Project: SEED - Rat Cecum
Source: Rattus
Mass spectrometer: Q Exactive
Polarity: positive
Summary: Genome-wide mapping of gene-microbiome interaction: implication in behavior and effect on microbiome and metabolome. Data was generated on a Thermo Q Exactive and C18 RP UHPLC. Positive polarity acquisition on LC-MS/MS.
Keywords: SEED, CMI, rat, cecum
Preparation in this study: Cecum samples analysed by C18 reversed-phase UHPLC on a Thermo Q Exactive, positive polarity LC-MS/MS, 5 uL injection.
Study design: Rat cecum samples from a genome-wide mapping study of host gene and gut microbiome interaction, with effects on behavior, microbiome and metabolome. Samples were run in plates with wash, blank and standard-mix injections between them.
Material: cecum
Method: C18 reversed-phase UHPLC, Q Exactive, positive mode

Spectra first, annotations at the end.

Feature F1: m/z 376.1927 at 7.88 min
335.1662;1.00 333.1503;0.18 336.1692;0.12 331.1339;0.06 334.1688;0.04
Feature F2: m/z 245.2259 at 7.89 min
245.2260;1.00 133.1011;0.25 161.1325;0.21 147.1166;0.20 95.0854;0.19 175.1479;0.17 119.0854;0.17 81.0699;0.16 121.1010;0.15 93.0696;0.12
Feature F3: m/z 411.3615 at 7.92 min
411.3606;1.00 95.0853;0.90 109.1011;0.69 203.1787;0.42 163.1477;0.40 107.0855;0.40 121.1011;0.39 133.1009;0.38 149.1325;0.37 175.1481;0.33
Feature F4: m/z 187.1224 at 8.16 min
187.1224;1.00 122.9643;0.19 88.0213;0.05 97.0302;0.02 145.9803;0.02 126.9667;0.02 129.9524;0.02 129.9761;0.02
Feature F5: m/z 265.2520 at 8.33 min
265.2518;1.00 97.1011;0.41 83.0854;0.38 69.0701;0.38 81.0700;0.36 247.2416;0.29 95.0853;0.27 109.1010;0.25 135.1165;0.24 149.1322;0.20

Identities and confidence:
F1 (376.1927): Not annotated.
F2 (245.2259): The ion is C18H29+.
Annotated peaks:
m/z 81.0699 C6H9+
m/z 93.0696 C7H9+
m/z 95.0854 C7H11+
m/z 119.0854 C9H11+
m/z 121.1010 C9H13+
m/z 133.1011 C10H13+
m/z 147.1166 C11H15+ (loss of C7H14)
m/z 161.1325 C12H17+ (loss of C6H12)
m/z 175.1479 C13H19+ (loss of C5H10)
m/z 245.2260 C18H29+ precursor
F3 (411.3615): The ion is C29H47O+. Likely class: Prenol lipids.
Annotated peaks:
m/z 95.0853 C7H11+
m/z 107.0855 C8H11+
m/z 109.1011 C8H13+
m/z 121.1011 C9H13+
m/z 133.1009 C10H13+
m/z 149.1325 C11H17+
m/z 163.1477 C12H19+
m/z 175.1481 C13H19+
m/z 203.1787 C15H23+
m/z 411.3606 C29H47O+ precursor
F4 (187.1224): Unknown.
F5 (265.2520): [M+H-H2O]+ of FA 18:1, C18H34O2; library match, given at the level the spectrum supports. The chain is known only by its carbons and double bonds.
Annotated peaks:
m/z 69.0701 C5H9+
m/z 81.0700 C6H9+
m/z 83.0854 C6H11+
m/z 95.0853 C7H11+
m/z 97.1011 C7H13+
m/z 109.1010 C8H13+
m/z 135.1165 C10H15+
m/z 149.1322 C11H17+
m/z 247.2416 C18H31+ (loss of H2O)
m/z 265.2518 C18H33O+ precursor
